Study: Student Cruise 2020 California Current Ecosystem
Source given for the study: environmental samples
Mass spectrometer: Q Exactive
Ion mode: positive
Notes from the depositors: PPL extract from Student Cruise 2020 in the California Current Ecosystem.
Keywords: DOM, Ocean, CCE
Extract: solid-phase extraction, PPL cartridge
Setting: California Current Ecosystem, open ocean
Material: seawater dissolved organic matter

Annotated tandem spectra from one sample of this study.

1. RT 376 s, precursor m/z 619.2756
83.0494 = 2; 95.0499 = 2; 97.0653 = 2; 107.0859 = 2; 109.0651 = 3 = C7H9O+; 111.0443 = 2; 120.0807 = 3 = C8H10N+; 121.0651 = 3 = C8H9O+; 125.0600 = 2; 315.1338 = 4; 317.1516 = 3; 348.1725 = 6 = C21H22N3O2+; 363.1969 = 2; 406.1756 = 6; 407.1850 = 7 = C23H25N3O4+•; 418.2141 = 5 = C25H28N3O3+; 420.1902 = 2; 434.2092 = 6 = C25H28N3O4+ (C8H11NO4 lost); 435.2138 = 3 = C22H31N2O7+ (C11H8N2O lost); 436.2231 = 65 = C25H30N3O4+ (C8H9NO4 lost); 480.2120 = 33; 482.1923 = 3; 557.2744 = 3; 575.2875 = 3 = C32H39N4O6+ (CO2 lost); 601.2650 = 21; 619.2771 = 100 = C33H39N4O8+ (precursor)
Result: Likely formula C33H38N4O8 ([M+H]+, ion C33H39N4O8+). Confidence 0.91.

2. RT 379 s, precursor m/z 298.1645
105.0701 = 3; 121.0649 = 5 = C8H9O+ (C7H15NO4 lost); 135.0804 = 6 = C9H11O+ (C6H13NO4 lost); 151.0753 = 15 = C9H11O2+ (C6H13NO3 lost); 175.1114 = 4; 179.0703 = 4; 189.1273 = 6 = C13H17O+ (C2H7NO4 lost); 193.1222 = 3; 199.1116 = 3; 203.1068 = 4 = C13H15O2+ (C2H9NO3 lost); 217.1222 = 38 = C14H17O2+ (CH7NO3 lost); 221.1170 = 3; 235.1328 = 20 = C14H19O3+ (CH5NO2 lost); 245.1174 = 4 = C15H17O3+ (2 H2O + NH3 lost); 263.1276 = 51 = C15H19O4+ (H2O + NH3 lost); 266.1387 = 4; 281.1382 = 100 = C15H21O5+ (NH3 lost)
Result: Likely formula C15H20O5 ([M+NH4]+, ion C15H24NO5+). Confidence 0.99.

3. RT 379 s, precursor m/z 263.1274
83.0496 = 19 = C5H7O+ (C10H12O3 lost); 93.0702 = 19 = C7H9+ (C8H10O4 lost); 105.0703 = 30 = C8H9+ (C7H10O4 lost); 107.0859 = 22 = C8H11+ (C7H8O4 lost); 119.0859 = 24 = C9H11+ (C6H8O4 lost); 121.0650 = 27 = C8H9O+ (C7H10O3 lost); 124.0759 = 24; 129.0699 = 17 = C10H9+ (C5H10O4 lost); 131.0857 = 19 = C10H11+ (C5H8O4 lost); 133.0648 = 19 = C9H9O+ (C6H10O3 lost); 133.1012 = 26 = C10H13+ (C5H6O4 lost); 135.0804 = 29 = C9H11O+ (C6H8O3 lost); 143.0853 = 23 = C11H11+ (C4H8O4 lost); 145.1011 = 18 = C11H13+ (C4H6O4 lost); 147.0803 = 23 = C10H11O+ (C5H8O3 lost); 151.0753 = 43 = C9H11O2+ (C6H8O2 lost); 157.1012 = 30 = C12H13+ (C3H6O4 lost); 159.0803 = 22 = C11H11O+ (C4H8O3 lost); 159.1164 = 19 = C12H15+ (C3H4O4 lost); 161.0960 = 28 = C11H13O+ (C4H6O3 lost); 171.1168 = 30 = C13H15+ (C2H4O4 lost); 175.0754 = 23 = C11H11O2+ (C4H8O2 lost); 175.1116 = 37 = C12H15O+ (C3H4O3 lost); 185.0964 = 22 = C13H13O+ (C2H6O3 lost); 189.0906 = 27 = C12H13O2+ (C3H6O2 lost); 189.1273 = 27 = C13H17O+ (C2H2O3 lost); 199.1119 = 27 = C14H15O+ (CH2O2 + H2O lost); 203.0696 = 35; 203.1062 = 51 = C13H15O2+ (C2H4O2 lost); 217.0878 = 18; 217.1222 = 100 = C14H17O2+ (CH2O2 lost); 231.0632 = 17; 235.1319 = 19; 245.1164 = 41; 245.1536 = 21; 263.1290 = 94 = C15H19O4+ (precursor)
Result: Ion formula C15H19O4+; adduct and structure open. Confidence 1.00.

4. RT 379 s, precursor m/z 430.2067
95.0862 = 35 = C7H11+; 109.0653 = 38 = C7H9O+; 109.1014 = 50 = C8H13+; 165.0910 = 35 = C10H13O2+; 173.0959 = 39 = C12H13O+; 201.0915 = 36 = C13H13O2+; 205.0854 = 35; 215.1067 = 43 = C14H15O2+; 229.1225 = 36 = C15H17O2+; 243.1019 = 36; 257.1173 = 45; 261.1113 = 34; 271.1328 = 41 = C17H19O3+ (C3H13NO6 lost); 275.1273 = 35; 289.1075 = 34; 289.1435 = 54 = C17H21O4+ (C3H11NO5 lost); 293.1384 = 36 = C16H21O5+ (C4H11NO4 lost); 299.1280 = 41 = C18H19O4+ (C2H13NO5 lost); 303.1227 = 49 = C17H19O5+ (C3H13NO4 lost); 317.1385 = 79 = C18H21O5+ (C2H11NO4 lost); 321.1334 = 48 = C17H21O6+ (C3H11NO3 lost); 331.1169 = 34; 331.1538 = 40; 335.1119 = 48; 335.1489 = 83 = C18H23O6+ (C2H9NO3 lost); 345.1332 = 49 = C19H21O6+ (CH11NO3 lost); 349.1267 = 37; 349.1644 = 73; 353.1597 = 54 = C18H25O7+ (C2H7NO2 lost); 359.1483 = 35; 363.1438 = 70 = C19H23O7+ (CH9NO2 lost); 367.1780 = 55; 377.1583 = 79; 381.1565 = 72 = C19H25O8+ (CH7NO lost); 395.1305 = 41; 395.1721 = 100 = C20H27O8+ (H2O + NH3 lost)
Result: Likely formula C20H28O9 ([M+NH4]+, ion C20H32NO9+). Confidence 0.96.

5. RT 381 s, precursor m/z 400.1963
107.0858 = 9 = C8H11+; 119.0858 = 8 = C9H11+; 136.1121 = 20; 145.1010 = 9 = C11H13+; 159.1165 = 8 = C12H15+; 171.1166 = 10 = C13H15+; 173.0961 = 8 = C12H13O+; 177.0911 = 9 = C11H13O2+; 190.1590 = 100 = C13H20N+; 199.1118 = 8 = C14H15O+; 217.1222 = 10 = C14H17O2+ (C5H13NO6 lost); 227.1071 = 9; 231.1017 = 9; 231.1378 = 10 = C15H19O2+ (C4H11NO6 lost); 241.1231 = 10 = C16H17O2+ (C3H13NO6 lost); 245.1172 = 10; 259.1328 = 17 = C16H19O3+ (C3H11NO5 lost); 273.1124 = 10 = C16H17O4+ (C3H13NO4 lost); 273.1485 = 12 = C17H21O3+ (C2H9NO5 lost); 277.1436 = 10 = C16H21O4+ (C3H9NO4 lost); 287.1279 = 20 = C17H19O4+ (C2H11NO4 lost); 291.1227 = 9 = C16H19O5+ (C3H11NO3 lost); 291.1591 = 10 = C17H23O4+ (C2H7NO4 lost); 301.1432 = 15; 305.1383 = 24 = C17H21O5+ (C2H9NO3 lost); 315.1225 = 9; 319.1539 = 27; 323.1490 = 11 = C17H23O6+ (C2H7NO2 lost); 333.1332 = 16 = C18H21O6+ (CH9NO2 lost); 337.1645 = 18; 347.1485 = 20; 347.1857 = 11; 351.1439 = 17 = C18H23O7+ (CH7NO lost); 365.1593 = 44; 365.1970 = 8; 383.1709 = 19 = C19H27O8+ (NH3 lost)
Result: Ion formula C19H30NO8+; adduct and structure open. Confidence 1.00.

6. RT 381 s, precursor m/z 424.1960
95.0496 = 16 = C6H7O+; 119.0857 = 15 = C9H11+; 131.0855 = 15 = C10H11+; 145.1013 = 17 = C11H13+; 157.1010 = 15 = C12H13+; 173.0957 = 15 = C12H13O+; 183.1162 = 15; 215.1062 = 15; 227.1065 = 15 = C15H15O2+ (C6H15NO6 lost); 241.1218 = 22; 255.1382 = 22 = C17H19O2+ (C4H11NO6 lost); 269.1198 = 16; 269.1527 = 16; 283.1346 = 29 = C18H19O3+ (C3H11NO5 lost); 287.1292 = 15 = C17H19O4+ (C4H11NO4 lost); 297.1502 = 30 = C19H21O3+ (C2H9NO5 lost); 301.1447 = 24 = C18H21O4+ (C3H9NO4 lost); 311.1293 = 27 = C19H19O4+ (C2H11NO4 lost); 315.1602 = 25 = C19H23O4+ (C2H7NO4 lost); 325.1448 = 27 = C20H21O4+ (CH9NO4 lost); 325.1816 = 19; 329.1399 = 42 = C19H21O5+ (C2H9NO3 lost); 343.1552 = 52 = C20H23O5+ (CH7NO3 lost); 343.1920 = 25; 347.1507 = 25 = C19H23O6+ (C2H7NO2 lost); 357.1347 = 21 = C20H21O6+ (CH9NO2 lost); 361.1662 = 47 = C20H25O6+ (CH5NO2 lost); 371.1497 = 42 = C21H23O6+ (2 H2O + NH3 lost); 371.1881 = 32; 375.1443 = 29 = C20H23O7+ (CH7NO lost); 388.2854 = 24; 389.1608 = 100 = C21H25O7+ (H2O + NH3 lost); 389.1991 = 39; 407.1678 = 68; 407.2097 = 16; 424.2016 = 20 = C21H30NO8+ (precursor)
Result: Likely formula C21H26O8 ([M+NH4]+, ion C21H30NO8+). Confidence 0.94.

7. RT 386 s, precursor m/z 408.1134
85.0290 = 15 = C4H5O2+; 91.0547 = 5 = C7H7+; 93.0704 = 4 = C7H9+; 103.0394 = 21 = C4H7O3+; 105.0703 = 3; 113.0236 = 100 = C5H5O3+; 131.0856 = 4; 152.0705 = 7 = C8H10NO2+; 173.0813 = 4 = C8H13O4+; 243.0497 = 13 = C10H11O7+ (C5H11NO5 lost); 327.1608 = 5; 345.1715 = 5; 355.1555 = 5; 372.2539 = 3; 373.1664 = 10; 390.2220 = 19; 391.1768 = 9
Result: Likely formula C15H18O12 ([M+NH4]+, ion C15H22NO12+). Confidence 0.93.

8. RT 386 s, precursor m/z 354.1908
105.0703 = 12 = C8H9+; 107.0859 = 10 = C8H11+; 119.0857 = 13 = C9H11+; 133.1014 = 12 = C10H13+; 145.1009 = 13 = C11H13+; 157.1008 = 11 = C12H13+ (C6H15NO6 lost); 159.1167 = 13 = C12H15+ (C6H13NO6 lost); 171.1169 = 16 = C13H15+ (C5H13NO6 lost); 173.0961 = 11 = C12H13O+ (C6H15NO5 lost); 187.1120 = 11 = C13H15O+ (C5H13NO5 lost); 203.1066 = 14 = C13H15O2+ (C5H13NO4 lost); 213.1275 = 12 = C15H17O+ (C3H11NO5 lost); 217.1220 = 15 = C14H17O2+ (C4H11NO4 lost); 227.1425 = 13; 231.1021 = 15; 231.1381 = 22 = C15H19O2+ (C3H9NO4 lost); 241.1230 = 13 = C16H17O2+ (C2H11NO4 lost); 245.1170 = 10 = C15H17O3+ (C3H11NO3 lost); 245.1536 = 22 = C16H21O2+ (C2H7NO4 lost); 255.1382 = 19 = C17H19O2+ (CH9NO4 lost); 259.1332 = 24 = C16H19O3+ (C2H9NO3 lost); 273.1489 = 47 = C17H21O3+ (CH7NO3 lost); 277.1076 = 15 = C15H17O5+ (C3H11NO lost); 277.1436 = 23 = C16H21O4+ (C2H7NO2 lost); 291.1230 = 22 = C16H19O5+ (C2H9NO lost); 291.1594 = 50 = C17H23O4+ (CH5NO2 lost); 301.1434 = 42 = C18H21O4+ (2 H2O + NH3 lost); 301.1794 = 12; 305.1385 = 12 = C17H21O5+ (CH7NO lost); 319.1174 = 23; 319.1544 = 100 = C18H23O5+ (H2O + NH3 lost); 319.1903 = 12; 322.1295 = 14; 337.1275 = 33; 337.1647 = 83 = C18H25O6+ (NH3 lost); 354.1924 = 17 = C18H28NO6+ (precursor)
Result: Likely formula C18H24O6 ([M+NH4]+, ion C18H28NO6+). Confidence 0.97.

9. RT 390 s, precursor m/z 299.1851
95.0859 = 19 = C7H11+; 97.0652 = 30 = C6H9O+; 101.0600 = 17 = C5H9O2+ (C11H18O3 lost); 107.0857 = 8 = C8H11+ (C8H16O5 lost); 109.1014 = 9 = C8H13+ (C8H14O5 lost); 113.0599 = 10 = C6H9O2+ (C10H18O3 lost); 113.0963 = 37 = C7H13O+ (C9H14O4 lost); 119.0856 = 11 = C9H11+ (C7H16O5 lost); 121.1012 = 11 = C9H13+ (C7H14O5 lost); 129.0546 = 100 = C6H9O3+ (C10H18O2 lost); 133.1011 = 19 = C10H13+ (C6H14O5 lost); 135.1168 = 17 = C10H15+ (C6H12O5 lost); 137.0960 = 71 = C9H13O+ (C7H14O4 lost); 145.1011 = 6 = C11H13+ (C5H14O5 lost); 147.1167 = 16 = C11H15+ (C5H12O5 lost); 149.0960 = 24 = C10H13O+ (C6H14O4 lost); 151.0753 = 12 = C9H11O2+ (C7H16O3 lost); 155.1065 = 75 = C9H15O2+ (C7H12O3 lost); 163.1116 = 6 = C11H15O+ (C5H12O4 lost); 171.1165 = 13 = C13H15+ (C3H12O5 lost); 185.1323 = 15 = C14H17+ (C2H10O5 lost); 187.1116 = 10 = C13H15O+ (C3H12O4 lost); 189.1272 = 28 = C13H17O+ (C3H10O4 lost); 191.1064 = 10; 193.0858 = 7; 203.1429 = 22 = C14H19O+ (C2H8O4 lost); 213.1271 = 9 = C15H17O+ (CH10O4 lost); 221.1531 = 7; 223.1326 = 11 = C13H19O3+ (C3H8O2 lost); 231.1377 = 46 = C15H19O2+ (CH8O3 lost); 245.1533 = 6 = C16H21O2+ (3 H2O lost); 249.1482 = 28 = C15H21O3+ (CH6O2 lost); 263.1639 = 31; 264.2319 = 16; 281.1742 = 56; 299.1847 = 15 = C16H27O5+ (precursor)
Result: Ion formula C16H27O5+; adduct and structure open. Confidence 1.00.

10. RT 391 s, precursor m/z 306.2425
79.0547 = 2 = C6H7+; 81.0704 = 9 = C6H9+; 83.0861 = 2 = C6H11+; 84.0450 = 2 = C4H6NO+; 91.0546 = 2 = C7H7+; 93.0703 = 5 = C7H9+; 95.0495 = 2 = C6H7O+; 95.0859 = 14 = C7H11+; 97.1017 = 1 = C7H13+; 98.0969 = 2 = C6H12N+; 100.0396 = 2 = C4H6NO2+; 102.0553 = 7 = C4H8NO2+; 107.0858 = 8 = C8H11+ (C11H21NO2 lost); 109.0650 = 1 = C7H9O+ (C12H23NO lost); 109.1014 = 12 = C8H13+ (C11H19NO2 lost); 119.0857 = 3 = C9H11+ (C10H21NO2 lost); 121.1013 = 6 = C9H13+ (C10H19NO2 lost); 123.1170 = 7 = C9H15+ (C10H17NO2 lost); 133.1012 = 1 = C10H13+ (C9H19NO2 lost); 135.1167 = 5 = C10H15+ (C9H17NO2 lost); 149.0960 = 2 = C10H13O+ (C9H19NO lost); 149.1324 = 3 = C11H17+ (C8H15NO2 lost); 163.1480 = 15 = C12H19+ (C7H13NO2 lost); 167.1064 = 5 = C10H15O2+ (C9H17N lost); 170.1173 = 7 = C9H16NO2+ (C10H16 lost); 181.1584 = 4 = C12H21O+ (C7H11NO lost); 246.1121 = 1; 246.2216 = 5 = C17H28N+ (C2H4O2 lost); 262.2528 = 2 = C18H32N+ (CO2 lost); 264.2320 = 6 = C17H30NO+ (C2H2O lost); 274.1060 = 1; 288.1248 = 1; 288.1624 = 1; 288.2307 = 1; 289.1435 = 1; 306.2425 = 100 = C19H32NO2+ (precursor)
Result: Ion formula C19H32NO2+; adduct and structure open. Confidence 0.99.

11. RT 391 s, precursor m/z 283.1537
95.0860 = 31 = C7H11+ (C8H12O5 lost); 97.0652 = 41 = C6H9O+ (C9H14O4 lost); 107.0858 = 66 = C8H11+ (C7H12O5 lost); 109.0651 = 24 = C7H9O+ (C8H14O4 lost); 111.0807 = 30 = C7H11O+ (C8H12O4 lost); 113.0600 = 50 = C6H9O2+ (C9H14O3 lost); 113.0964 = 61 = C7H13O+ (C8H10O4 lost); 119.0857 = 29 = C9H11+ (C6H12O5 lost); 123.0805 = 33 = C8H11O+ (C7H12O4 lost); 125.0962 = 26 = C8H13O+ (C7H10O4 lost); 135.0804 = 27 = C9H11O+ (C6H12O4 lost); 137.0960 = 37 = C9H13O+ (C6H10O4 lost); 153.0912 = 26 = C9H13O2+ (C6H10O3 lost); 155.1066 = 100 = C9H15O2+ (C6H8O3 lost); 159.1166 = 35 = C12H15+ (C3H8O5 lost); 161.0961 = 30 = C11H13O+ (C4H10O4 lost); 163.0753 = 32 = C10H11O2+ (C5H12O3 lost); 163.1117 = 33 = C11H15O+ (C4H8O4 lost); 165.0908 = 25 = C10H13O2+ (C5H10O3 lost); 177.1272 = 26 = C12H17O+ (C3H6O4 lost); 181.0860 = 94 = C10H13O3+ (C5H10O2 lost); 181.1214 = 29; 187.1116 = 25 = C13H15O+ (C2H8O4 lost); 191.0703 = 40; 205.0861 = 30 = C12H13O3+ (C3H10O2 lost); 205.1224 = 57 = C13H17O2+ (C2H6O3 lost); 207.1013 = 31 = C12H15O3+ (C3H8O2 lost); 209.0801 = 27; 219.1375 = 28; 223.0962 = 30 = C12H15O4+ (C3H8O lost); 223.1324 = 82; 225.1117 = 35; 233.1175 = 24 = C14H17O3+ (CH6O2 lost); 247.1322 = 34; 265.1434 = 69 = C15H21O4+ (H2O lost); 283.1505 = 35
Result: Likely formula C15H22O5 ([M+H]+, ion C15H23O5+). Confidence 0.93.

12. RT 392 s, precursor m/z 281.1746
101.0601 = 20 = C5H9O2+ (C11H16O2 lost); 105.0702 = 14 = C8H9+ (C8H16O4 lost); 107.0858 = 15 = C8H11+ (C8H14O4 lost); 109.1015 = 21 = C8H13+ (C8H12O4 lost); 119.0857 = 27 = C9H11+ (C7H14O4 lost); 121.1014 = 16 = C9H13+ (C7H12O4 lost); 129.0547 = 100 = C6H9O3+ (C10H16O lost); 133.1012 = 41 = C10H13+ (C6H12O4 lost); 135.1168 = 15 = C10H15+ (C6H10O4 lost); 137.0961 = 96 = C9H13O+ (C7H12O3 lost); 143.0731 = 32; 145.1011 = 16 = C11H13+ (C5H12O4 lost); 147.0805 = 13 = C10H11O+ (C6H14O3 lost); 147.1168 = 32 = C11H15+ (C5H10O4 lost); 149.0961 = 34 = C10H13O+ (C6H12O3 lost); 151.0753 = 35 = C9H11O2+ (C7H14O2 lost); 161.0961 = 20 = C11H13O+ (C5H12O3 lost); 171.1167 = 22 = C13H15+ (C3H10O4 lost); 175.1118 = 20 = C12H15O+ (C4H10O3 lost); 185.1325 = 21 = C14H17+ (C2H8O4 lost); 187.1120 = 16 = C13H15O+ (C3H10O3 lost); 189.0910 = 18; 189.1273 = 49 = C13H17O+ (C3H8O3 lost); 193.0856 = 16 = C11H13O3+ (C5H12O lost); 203.1066 = 23 = C13H15O2+ (C3H10O2 lost); 203.1431 = 34 = C14H19O+ (C2H6O3 lost); 217.1195 = 16; 221.1169 = 21 = C13H17O3+ (C3H8O lost); 222.0583 = 33; 231.1376 = 32; 235.1323 = 16; 236.0838 = 16; 249.1100 = 14; 263.1281 = 21; 263.1644 = 29 = C16H23O3+ (H2O lost); 281.1748 = 35 = C16H25O4+ (precursor)
Result: Ion formula C16H25O4+; adduct and structure open. Confidence 1.00.

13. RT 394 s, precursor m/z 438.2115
81.0705 = 21 = C6H9+; 91.0546 = 25 = C7H7+; 93.0704 = 25 = C7H9+; 95.0496 = 21 = C6H7O+; 105.0703 = 30 = C8H9+; 107.0859 = 21 = C8H11+; 109.0650 = 23 = C7H9O+; 119.0855 = 24 = C9H11+; 133.1013 = 21 = C10H13+; 143.0856 = 22 = C11H11+; 145.1010 = 28 = C11H13+; 152.0705 = 47 = C8H10NO2+; 157.1010 = 25 = C12H13+; 171.1170 = 21 = C13H15+; 183.1173 = 21 = C14H15+; 279.1382 = 22 = C19H19O2+ (C3H13NO6 lost); 283.1333 = 23; 297.1490 = 29 = C19H21O3+ (C3H11NO5 lost); 311.1642 = 26 = C20H23O3+ (C2H9NO5 lost); 315.1592 = 28 = C19H23O4+ (C3H9NO4 lost); 325.1436 = 29 = C20H21O4+ (C2H11NO4 lost); 329.1752 = 26 = C20H25O4+ (C2H7NO4 lost); 339.1583 = 23; 343.1541 = 31 = C20H23O5+ (C2H9NO3 lost); 357.1698 = 67 = C21H25O5+ (CH7NO3 lost); 361.1652 = 32 = C20H25O6+ (C2H7NO2 lost); 371.1503 = 22 = C21H23O6+ (CH9NO2 lost); 375.1808 = 52 = C21H27O6+ (CH5NO2 lost); 385.1616 = 52; 385.2026 = 23; 389.1622 = 24; 403.1343 = 24; 403.1752 = 100 = C22H27O7+ (H2O + NH3 lost); 406.2155 = 95; 420.1560 = 22; 421.1891 = 77
Result: Ion formula C22H32NO8+; adduct and structure open. Confidence 0.98.

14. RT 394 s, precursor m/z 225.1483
105.0702 = 3; 119.0857 = 4; 121.1013 = 100 = C9H13+ (C4H8O3 lost); 123.0805 = 4; 149.0961 = 6 = C10H13O+ (C3H8O2 lost); 161.1324 = 12 = C12H17+ (CH2O2 + H2O lost); 165.0911 = 4; 179.1429 = 7 = C12H19O+ (CH2O2 lost); 207.1379 = 30 = C13H19O2+ (H2O lost); 225.1483 = 14 = C13H21O3+ (precursor)
Result: Likely formula C13H20O3 ([M+H]+, ion C13H21O3+). Confidence 0.94.

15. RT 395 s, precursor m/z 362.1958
76.0399 = 6 = C2H6NO2+; 81.0704 = 8 = C6H9+; 91.0547 = 48 = C7H7+; 93.0703 = 10 = C7H9+; 95.0859 = 9 = C7H11+; 105.0702 = 9 = C8H9+; 109.0650 = 6 = C7H9O+; 117.0701 = 14 = C9H9+; 120.0809 = 14 = C8H10N+; 121.0649 = 11 = C8H9O+; 129.0699 = 12 = C10H9+; 131.0856 = 13 = C10H11+; 132.0809 = 10 = C9H10N+; 133.0648 = 8 = C9H9O+; 133.1011 = 6 = C10H13+; 141.0698 = 16 = C11H9+; 143.0855 = 9 = C11H11+; 145.1010 = 7 = C11H13+; 147.0803 = 9 = C10H11O+; 150.0912 = 7 = C9H12NO+; 155.0854 = 15 = C12H11+; 158.0963 = 12 = C11H12N+; 167.0851 = 6 = C13H11+ (C7H17NO5 lost); 169.1009 = 10 = C13H13+ (C7H15NO5 lost); 176.1065 = 6 = C11H14NO+ (C9H14O4 lost); 178.0863 = 10 = C10H12NO2+ (C10H16O3 lost); 208.0966 = 12 = C11H14NO3+ (C9H14O2 lost); 223.1480 = 20 = C17H19+ (C3H9NO5 lost); 233.1326 = 13 = C18H17+ (C2H11NO5 lost); 250.1587 = 6; 251.1429 = 100 = C18H19O+ (C2H9NO4 lost); 268.1694 = 28 = C18H22NO+ (C2H6O4 lost); 286.1798 = 10; 326.1750 = 14; 344.1852 = 40; 362.1961 = 12 = C20H28NO5+ (precursor)
Result: Ion formula C20H28NO5+; adduct and structure open. Confidence 1.00.

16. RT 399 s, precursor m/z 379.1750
81.0704 = 26 = C6H9+; 95.0495 = 20 = C6H7O+; 95.0859 = 21 = C7H11+; 105.0702 = 23 = C8H9+; 107.0859 = 27 = C8H11+; 109.0650 = 25 = C7H9O+; 119.0858 = 25 = C9H11+; 135.0804 = 21 = C9H11O+; 145.1011 = 25 = C11H13+; 147.0807 = 21 = C10H11O+; 157.1009 = 25 = C12H13+; 159.1163 = 23 = C12H15+; 161.0959 = 24 = C11H13O+; 171.1162 = 21; 173.0961 = 29 = C12H13O+; 187.1110 = 21; 199.1116 = 23 = C14H15O+ (C6H12O6 lost); 203.1065 = 23 = C13H15O2+ (C7H12O5 lost); 213.1261 = 23; 227.1069 = 23 = C15H15O2+ (C5H12O5 lost); 241.1218 = 36; 255.1378 = 27 = C17H19O2+ (C3H8O5 lost); 259.0952 = 27; 269.1538 = 27 = C18H21O2+ (C2H6O5 lost); 283.1327 = 24 = C18H19O3+ (C2H8O4 lost); 297.1484 = 32 = C19H21O3+ (CH6O4 lost); 301.1434 = 41 = C18H21O4+ (C2H6O3 lost); 315.1588 = 44; 319.1545 = 24 = C18H23O5+ (C2H4O2 lost); 333.1697 = 30 = C19H25O5+ (CH2O2 lost); 343.1537 = 39; 344.1564 = 21; 361.1647 = 51 = C20H25O6+ (H2O lost); 361.2392 = 26; 362.1627 = 24; 379.1744 = 100 = C20H27O7+ (precursor)
Result: Likely formula C20H26O7 ([M+H]+, ion C20H27O7+). Confidence 0.91.

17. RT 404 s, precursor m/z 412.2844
93.0703 = 3 = C7H9+; 110.0967 = 10 = C7H12N+; 137.0961 = 4 = C9H13O+; 149.0961 = 2 = C10H13O+; 161.0958 = 2 = C11H13O+; 163.0754 = 2 = C10H11O2+; 189.0908 = 4 = C12H13O2+; 211.1119 = 1; 215.1066 = 2 = C14H15O2+ (C12H23NO lost); 229.1225 = 2; 246.1845 = 1; 248.2009 = 1; 257.1171 = 1; 258.1851 = 41 = C17H24NO+ (C9H14O2 lost); 270.1850 = 17; 271.1326 = 2; 271.1686 = 1; 285.1484 = 2; 288.1954 = 4; 289.1430 = 2; 299.1277 = 2; 303.1587 = 2; 313.1431 = 1; 317.1381 = 3; 331.1535 = 3; 335.1490 = 2; 345.1330 = 2; 349.1644 = 3; 359.1480 = 3; 359.1857 = 2; 363.1436 = 2; 377.1592 = 6; 377.1971 = 2; 394.2740 = 10; 395.1691 = 4; 412.2848 = 100 = C26H38NO3+ (precursor)
Result: Ion formula C26H38NO3+; adduct and structure open. Confidence 0.97.

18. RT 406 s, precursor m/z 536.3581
83.0498 = 5 = C5H7O+; 87.0082 = 7 = C3H3O3+; 91.0548 = 5 = C7H7+; 93.0705 = 3 = C7H9+; 95.0498 = 5 = C6H7O+; 95.0864 = 3 = C7H11+; 97.0652 = 4 = C6H9O+; 107.0857 = 6 = C8H11+; 109.0654 = 5 = C7H9O+; 109.1017 = 3 = C8H13+; 111.0446 = 5 = C6H7O2+; 119.0860 = 5 = C9H11+; 121.1017 = 3 = C9H13+; 123.0810 = 5 = C8H11O+; 125.0604 = 4 = C7H9O2+; 133.1017 = 4 = C10H13+; 135.0809 = 5 = C9H11O+; 137.0601 = 4 = C8H9O2+; 143.0340 = 22 = C6H7O4+; 144.0370 = 6; 145.1015 = 3 = C11H13+; 147.0812 = 4 = C10H11O+; 159.0808 = 5 = C11H11O+; 161.0449 = 13 = C6H9O5+; 163.0760 = 3 = C10H11O2+; 173.0964 = 4 = C12H13O+; 177.0917 = 4 = C11H13O2+; 239.0579 = 9 = C14H9NO3+•; 441.1917 = 4; 474.3238 = 3 = C28H44NO5+ (C2H6O2 lost); 483.2016 = 5; 500.3398 = 8 = C30H46NO5+ (2 H2O lost); 501.2179 = 6; 518.3482 = 30 = C30H48NO6+ (H2O lost); 519.1955 = 4; 536.3597 = 100 = C30H50NO7+ (precursor)
Result: Ion formula probably C30H50NO7+. Confidence 0.88.
